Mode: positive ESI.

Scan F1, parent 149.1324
149.133;10000 "C11H17+ precursor",93.070;5630 "C7H9+ loss of C4H8",107.086;4978 "C8H11+ loss of C3H6",81.070;3589 "C6H9+ loss of C5H8",121.101;2280 "C9H13+ loss of C2H4",79.054;1447 "C6H7+ loss of C5H10",67.055;1035 "C5H7+ loss of C6H10",69.070;850 "C5H9+ loss of C6H8",95.086;602 "C7H11+ loss of C4H6",91.054;451 "C7H7+ loss of C4H10",94.073;324,55.055;302 "C4H7+ loss of C7H10",83.086;298 "C6H11+ loss of C5H6",108.089;260,82.073;173,105.070;150,121.028;143,110.084;126,122.105;115,147.117;112,107.061;110,109.076;108
Assignment: Composition C11H17+; not identified further. Confidence 1.00. Elutes at 467 s.

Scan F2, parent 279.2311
81.070;10000 "C6H9+ loss of C12H22O2",95.086;9409 "C7H11+ loss of C11H20O2",67.055;6279 "C5H7+",279.231;3870 "C18H31O2+ precursor",109.101;3745 "C8H13+ loss of C10H18O2",123.117;2717 "C9H15+ loss of C9H16O2",135.117;2145 "C10H15+ loss of C8H16O2",137.132;1887 "C10H17+ loss of C8H14O2",69.070;1882 "C5H9+",121.101;1531 "C9H13+ loss of C9H18O2",204.044;1329,107.085;1302 "C8H11+ loss of C10H20O2",149.132;1279 "C11H17+ loss of C7H14O2",83.086;1249 "C6H11+ loss of C12H20O2",93.070;1031 "C7H9+ loss of C11H22O2",131.085;980 "C10H11+ loss of C8H20O2",57.070;623 "C4H9+",219.057;573,119.085;572 "C9H11+ loss of C9H20O2",97.101;544 "C7H13+ loss of C11H18O2",261.221;502 "C18H29O+ loss of H2O",125.096;462 "C8H13O+ loss of C10H18O"
Assignment: Composition C18H31O2+; not identified further. Class: Fatty Acyls. Confidence 1.00. Elutes at 515 s.

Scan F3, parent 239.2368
95.086;10000 "C7H11+ loss of C9H20O",57.070;9106 "C4H9+ loss of C12H22O",71.086;7905 "C5H11+ loss of C11H20O",81.070;6421 "C6H9+ loss of C10H22O",109.101;5718 "C8H13+ loss of C8H18O",89.060;5190,85.101;4678 "C6H13+ loss of C10H18O",83.086;4331 "C6H11+ loss of C10H20O",67.055;3953 "C5H7+ loss of C11H24O",69.070;3440 "C5H9+ loss of C11H22O",97.101;2622 "C7H13+ loss of C9H18O",133.086;1376,91.054;1230,55.055;1157 "C4H7+ loss of C12H24O",123.117;1111 "C9H15+ loss of C7H16O",99.044;1095,107.086;840 "C8H11+ loss of C8H20O",71.049;745 "C4H7O+ loss of C12H24",99.081;685 "C6H11O+ loss of C10H20",68.951;676,85.097;667,64.962;540
Assignment: Composition C16H31O+; not identified further. Class: Fatty Acyls. Confidence 1.00. Elutes at 497 s.

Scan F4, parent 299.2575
97.101;10000 "C7H13+",83.086;9849 "C6H11+",69.070;9819 "C5H9+",95.086;9370 "C7H11+",81.070;7192 "C6H9+",85.101;5923 "C6H13+",113.096;5474 "C7H13O+ loss of C11H22O2",109.101;5186 "C8H13+ loss of C10H22O3",71.086;4751 "C5H11+",57.070;4702 "C4H9+",111.117;4685 "C8H15+ loss of C10H20O3",299.257;4070 "C18H35O3+ precursor",99.080;3562 "C6H11O+",55.055;3503 "C4H7+",123.117;3257 "C9H15+ loss of C9H20O3",67.055;3220 "C5H7+",135.117;2473 "C10H15+ loss of C8H20O3",245.226;2395 "C18H29+ loss of 3 H2O",133.101;2163 "C10H13+ loss of C8H22O3",149.133;2124 "C11H17+ loss of C7H18O3",263.237;2102 "C18H31O+ loss of 2 H2O",121.101;1974 "C9H13+ loss of C9H22O3"
Assignment: Composition C18H35O3+; not identified further. Confidence 1.00. Elutes at 487 s.

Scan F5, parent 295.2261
295.227;10000 "C18H31O3+ precursor",277.216;8491 "C18H29O2+ loss of H2O",95.085;4675 "C7H11+",81.070;4072 "C6H9+",69.070;3262 "C5H9+",151.112;3225 "C10H15O+ loss of C8H16O2",245.226;3186,109.101;3171 "C8H13+ loss of C10H18O3",93.070;3123 "C7H9+",67.055;3101 "C5H7+",71.086;3047 "C5H11+",83.086;2725 "C6H11+",263.237;2573,133.101;2418 "C10H13+ loss of C8H18O3",97.101;2410 "C7H13+ loss of C11H18O3",121.101;2267 "C9H13+ loss of C9H18O3",107.085;2075 "C8H11+ loss of C10H20O3",99.080;1945 "C6H11O+ loss of C12H20O2",135.117;1809 "C10H15+ loss of C8H16O3",147.117;1731 "C11H15+ loss of C7H16O3",55.055;1711 "C4H7+",119.086;1687 "C9H11+ loss of C9H20O3"
Assignment: Composition C18H31O3+; not identified further. Confidence 1.00. Elutes at 417 s.

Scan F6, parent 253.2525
95.085;10000 "C7H11+ loss of C10H22O",71.086;8262 "C5H11+ loss of C12H22O",57.070;8013 "C4H9+ loss of C13H24O",85.101;7446 "C6H13+ loss of C11H20O",149.012;6382,81.070;6328 "C6H9+ loss of C11H24O",83.086;4915 "C6H11+ loss of C11H22O",109.101;4854 "C8H13+ loss of C9H20O",113.096;4482 "C7H13O+ loss of C10H20",69.070;3696 "C5H9+ loss of C12H24O",97.101;3638 "C7H13+ loss of C10H20O",131.002;3342,67.055;3296 "C5H7+ loss of C12H26O",123.117;2600 "C9H15+ loss of C8H18O",253.253;2397 "C17H33O+ precursor",99.080;2383 "C6H11O+ loss of C11H22",172.028;2101,201.132;1726,55.055;1663 "C4H7+ loss of C13H26O",137.133;1539 "C10H17+ loss of C7H16O",235.242;1270 "C17H31+ loss of H2O",167.023;1221
Assignment: Composition C17H33O+; not identified further. Confidence 1.00. Elutes at 487 s.

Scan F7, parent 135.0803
107.085;10000 "C8H11+ loss of CO",91.054;1193 "C7H7+ loss of C2H4O",105.070;1155 "C8H9+ loss of CH2O",135.081;1049 "C9H11O+ precursor",108.089;570,71.029;446,79.054;437 "C6H7+ loss of C3H4O",109.065;303,65.039;205,94.045;188,93.070;176,67.055;170,91.001;148,119.060;119
Assignment: Composition C9H11O+; not identified further. Class: Benzene and substituted derivatives. Confidence 1.00. Elutes at 333 s.

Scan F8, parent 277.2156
277.215;10000 "C18H29O2+ precursor",121.101;9248 "C9H13+ loss of C9H16O2",135.117;5728 "C10H15+ loss of C8H14O2",93.070;4954 "C7H9+ loss of C11H20O2",107.085;3960 "C8H11+ loss of C10H18O2",81.070;3462 "C6H9+ loss of C12H20O2",79.054;3257 "C6H7+ loss of C12H22O2",59.050;3076 "C3H7O+",95.086;2966 "C7H11+ loss of C11H18O2",67.054;2478 "C5H7+",109.101;2220 "C8H13+ loss of C10H16O2",149.132;1257 "C11H17+ loss of C7H12O2",133.101;1128 "C10H13+ loss of C8H16O2",57.070;742 "C4H9+",69.070;648 "C5H9+",181.124;617,241.193;584,255.024;575,163.148;543 "C12H19+ loss of C6H10O2"
Assignment: Composition C18H29O2+; not identified further. Class: Fatty Acyls. Confidence 1.00. Elutes at 556 s.

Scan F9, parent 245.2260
245.226;10000 "C18H29+ precursor",133.101;3613 "C10H13+ loss of C8H16",161.132;3059 "C12H17+ loss of C6H12",175.147;2937 "C13H19+ loss of C5H10",121.101;2678 "C9H13+ loss of C9H16",119.086;2216 "C9H11+ loss of C9H18",147.117;2166 "C11H15+ loss of C7H14",95.086;2161 "C7H11+ loss of C11H18",107.085;2134 "C8H11+ loss of C10H18",81.070;1936 "C6H9+ loss of C12H20",149.132;1780 "C11H17+ loss of C7H12",105.070;1714 "C8H9+ loss of C10H20",189.164;1466 "C14H21+ loss of C4H8",91.054;1461 "C7H7+ loss of C11H22",163.148;1461 "C12H19+ loss of C6H10",93.070;1414 "C7H9+ loss of C11H20",109.101;1284 "C8H13+ loss of C10H16",135.117;1048 "C10H15+ loss of C8H14",57.070;636 "C4H9+ loss of C14H20",67.055;551 "C5H7+ loss of C13H22",69.070;470 "C5H9+ loss of C13H20",203.180;411 "C15H23+ loss of C3H6"
Assignment: Composition C18H29+; not identified further. Confidence 1.00. Elutes at 488 s.
Candidates for C18H30O [M+H-H2O]+, with the chance of each: octadeca-7,9,12,15-tetraen-6-ol, CCC=CCC=CCC=CC=CC(O)CCCCC 0.44; octadeca-3,6,10,12-tetraen-9-ol, CCC=CCC=CCC(O)C=CC=CCCCCC 0.06; octadeca-4,6,9,12-tetraen-3-ol, CCCCCC=CCC=CCC=CC=CC(O)CC 0.04; not listed 0.46

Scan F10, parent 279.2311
95.085;10000 "C7H11+ loss of C11H20O2",81.070;8970 "C6H9+ loss of C12H22O2",67.055;5596 "C5H7+",279.232;5386 "C18H31O2+ precursor",109.101;4709 "C8H13+ loss of C10H18O2",69.070;3342 "C5H9+",83.086;3235 "C6H11+ loss of C12H20O2",97.101;2554 "C7H13+ loss of C11H18O2",57.070;2362 "C4H9+",135.117;2296 "C10H15+ loss of C8H16O2",107.085;2137 "C8H11+ loss of C10H20O2",121.101;2107 "C9H13+ loss of C9H18O2",123.117;1864 "C9H15+ loss of C9H16O2",93.070;1738 "C7H9+ loss of C11H22O2",71.086;1403 "C5H11+",133.101;1388 "C10H13+ loss of C8H18O2",149.133;1383 "C11H17+ loss of C7H14O2",55.055;1038 "C4H7+",79.054;695 "C6H7+",91.054;605 "C7H7+ loss of C11H24O2",119.085;591 "C9H11+ loss of C9H20O2",151.148;551 "C11H19+ loss of C7H12O2"
Assignment: Composition C18H31O2+; not identified further. Class: Fatty Acyls. Confidence 1.00. Elutes at 485 s.

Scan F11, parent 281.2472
253.253;10000 "C17H33O+ loss of CO",95.086;4648 "C7H11+ loss of C11H22O2",81.070;3718 "C6H9+",71.049;3640 "C4H7O+",83.086;2817 "C6H11+ loss of C12H22O2",109.101;2759 "C8H13+ loss of C10H20O2",69.070;2651 "C5H9+",57.070;2339 "C4H9+",97.101;2191 "C7H13+ loss of C11H20O2",67.055;2057 "C5H7+",71.086;1759 "C5H11+",123.117;1141 "C9H15+ loss of C9H18O2",55.055;1115 "C4H7+",254.256;1028,85.101;960 "C6H13+ loss of C12H20O2",133.101;652 "C10H13+ loss of C8H20O2",111.117;605 "C8H15+ loss of C10H18O2",119.085;439 "C9H11+ loss of C9H22O2",137.132;432 "C10H17+ loss of C8H16O2",121.101;432 "C9H13+ loss of C9H20O2",161.133;421,147.117;419 "C11H15+ loss of C7H18O2"
Assignment: Composition C18H33O2+; not identified further. Confidence 1.00. Elutes at 460 s.

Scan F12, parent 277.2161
81.070;10000 "C6H9+ loss of C12H20O2",95.086;9888 "C7H11+ loss of C11H18O2",67.055;6387 "C5H7+",109.101;5698 "C8H13+ loss of C10H16O2",139.075;4839 "C8H11O2+ loss of C10H18",123.117;3181 "C9H15+ loss of C9H14O2",245.226;3149,263.237;3127,121.101;2993 "C9H13+ loss of C9H16O2",69.070;2340 "C5H9+",135.117;2220 "C10H15+ loss of C8H14O2",83.086;2161 "C6H11+ loss of C12H18O2",93.070;2155 "C7H9+ loss of C11H20O2",107.086;2074 "C8H11+ loss of C10H18O2",133.101;1858 "C10H13+ loss of C8H16O2",137.132;1490 "C10H17+ loss of C8H12O2",119.085;1412 "C9H11+ loss of C9H18O2",149.096;1412 "C10H13O+ loss of C8H16O",57.070;1367 "C4H9+",147.117;1360 "C11H15+ loss of C7H14O2",149.132;1360 "C11H17+ loss of C7H12O2",97.101;1332 "C7H13+ loss of C11H16O2"
Assignment: Composition C18H29O2+; not identified further. Class: Fatty Acyls. Confidence 1.00. Elutes at 454 s.

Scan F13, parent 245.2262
245.226;10000 "C18H29+ precursor",147.117;1870 "C11H15+ loss of C7H14",121.101;1509 "C9H13+ loss of C9H16",149.133;1475 "C11H17+ loss of C7H12",133.101;1384 "C10H13+ loss of C8H16",161.132;1363 "C12H17+ loss of C6H12",93.070;1336 "C7H9+ loss of C11H20",95.085;1251 "C7H11+ loss of C11H18",67.055;1110 "C5H7+ loss of C13H22",122.888;1056,149.108;1032,162.906;1032,119.085;995 "C9H11+ loss of C9H18",75.957;885
Assignment: Composition C18H29+; not identified further. Confidence 0.96. Elutes at 520 s.

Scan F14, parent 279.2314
81.070;10000 "C6H9+ loss of C12H22O2",95.085;9990 "C7H11+ loss of C11H20O2",67.055;6748 "C5H7+",279.230;4502 "C18H31O2+ precursor",109.101;4189 "C8H13+ loss of C10H18O2",123.117;2299 "C9H15+ loss of C9H16O2",219.057;1877,135.117;1509 "C10H15+ loss of C8H16O2",93.070;1415 "C7H9+ loss of C11H22O2",121.101;1398 "C9H13+ loss of C9H18O2",137.133;1311 "C10H17+ loss of C8H14O2",83.086;1304 "C6H11+ loss of C12H20O2",149.132;1205 "C11H17+ loss of C7H14O2",69.070;1147 "C5H9+",107.085;678 "C8H11+ loss of C10H20O2",204.044;656,97.101;569 "C7H13+ loss of C11H18O2",55.055;557 "C4H7+",57.070;533 "C4H9+",79.054;525 "C6H7+",173.132;520,195.137;492 "C12H19O2+ loss of C6H12"
Assignment: Composition C18H31O2+; not identified further. Class: Fatty Acyls. Confidence 1.00. Elutes at 548 s.

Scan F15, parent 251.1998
81.070;10000 "C6H9+ loss of C10H18O2",67.055;9307 "C5H7+ loss of C11H20O2",95.086;6748 "C7H11+ loss of C9H16O2",121.101;4807 "C9H13+ loss of C7H14O2",251.201;4805 "C16H27O2+ precursor",109.101;4490 "C8H13+ loss of C8H14O2",135.117;3730 "C10H15+ loss of C6H12O2",123.117;3259 "C9H15+ loss of C7H12O2",93.070;2871 "C7H9+ loss of C9H18O2",107.086;2252 "C8H11+ loss of C8H16O2",233.190;1102 "C16H25O+ loss of H2O",149.097;1083 "C10H13O+ loss of C6H14O",111.080;1079 "C7H11O+ loss of C9H16O",55.055;1029 "C4H7+ loss of C12H20O2",137.132;981 "C10H17+ loss of C6H10O2",131.085;976 "C10H11+ loss of C6H16O2",145.101;891,83.085;845 "C6H11+ loss of C10H16O2",163.112;779 "C11H15O+ loss of C5H12O",181.122;742 "C11H17O2+ loss of C5H10",215.179;730 "C16H23+ loss of 2 H2O",57.070;664 "C4H9+ loss of C12H18O2"
Assignment: Composition C16H27O2+; not identified further. Class: Fatty Acyls. Confidence 1.00. Elutes at 511 s.

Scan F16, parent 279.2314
81.070;10000 "C6H9+ loss of C12H22O2",95.085;8911 "C7H11+ loss of C11H20O2",67.054;7017 "C5H7+",109.101;3376 "C8H13+ loss of C10H18O2",279.232;2783 "C18H31O2+ precursor",135.117;2009 "C10H15+ loss of C8H16O2",123.117;1862 "C9H15+ loss of C9H16O2",121.101;1854 "C9H13+ loss of C9H18O2",93.070;1797 "C7H9+ loss of C11H22O2",83.086;1287 "C6H11+ loss of C12H20O2",107.085;1279 "C8H11+ loss of C10H20O2",159.117;1214,69.070;1107 "C5H9+",177.127;985 "C12H17O+ loss of C6H14O",79.054;955 "C6H7+",173.132;945,145.101;562 "C11H13+ loss of C7H18O2",219.057;510,137.132;497 "C10H17+ loss of C8H14O2",133.101;474 "C10H13+ loss of C8H18O2",97.101;470 "C7H13+ loss of C11H18O2",105.070;463 "C8H9+ loss of C10H22O2"
Assignment: Composition C18H31O2+; not identified further. Class: Fatty Acyls. Confidence 1.00. Elutes at 587 s.

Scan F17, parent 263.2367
263.237;10000 "C18H31O+ precursor",95.086;9541 "C7H11+ loss of C11H20O",81.070;9111 "C6H9+ loss of C12H22O",109.101;6626 "C8H13+ loss of C10H18O",67.055;5830 "C5H7+ loss of C13H24O",123.117;3125 "C9H15+ loss of C9H16O",245.226;3054 "C18H29+ loss of H2O",93.070;1771 "C7H9+ loss of C11H22O",121.101;1750 "C9H13+ loss of C9H18O",107.086;1593 "C8H11+ loss of C10H20O",133.101;1506 "C10H13+ loss of C8H18O",137.132;1454 "C10H17+ loss of C8H14O",147.117;1298 "C11H15+ loss of C7H16O",161.133;1288 "C12H17+ loss of C6H14O",149.132;1265 "C11H17+ loss of C7H14O",83.086;1263 "C6H11+ loss of C12H20O",69.070;1190 "C5H9+ loss of C13H22O",135.117;1125 "C10H15+ loss of C8H16O",163.148;1113 "C12H19+ loss of C6H12O",57.070;1078 "C4H9+",79.054;980 "C6H7+ loss of C12H24O",175.148;978 "C13H19+ loss of C5H12O"
Assignment: Composition C18H31O+; not identified further. Class: Fatty Acyls. Confidence 1.00. Elutes at 442 s.

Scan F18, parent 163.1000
163.098;10000 "C8H11N4+ precursor",122.071;2211 "C6H8N3+ loss of C2H3N",123.092;809 "C7H11N2+ loss of CN2",140.082;669,136.087;617 "C7H10N3+ loss of HCN",123.079;391 "C6H9N3+•",146.071;349 "C8H8N3+ loss of NH3",121.076;342 "C7H9N2+ loss of CH2N2",95.060;295 "C5H7N2+ loss of C3H4N2",135.092;225,147.091;200,123.066;178 "C5H7N4+ loss of C3H4",141.066;176,123.055;149,113.964;138,94.065;122 "C6H8N+ loss of C2H3N3",145.076;116,122.096;115,81.045;101 "C4H5N2+ loss of C4H6N2",140.972;79,80.049;78,119.060;78
Assignment: Composition C8H11N4+; not identified further. Confidence 0.92. Elutes at 706 s.

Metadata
Sample origin: Mus musculus
Mass spectrometer: Q Exactive
Sample: treatment: sleep deprivation; method: C18 reverse phase, positive mode, Q Exactive; extract: methanol-water (4:1); strain: C57BL/6N; material: serum
Data set: ONR Primary - plasma
MassIVE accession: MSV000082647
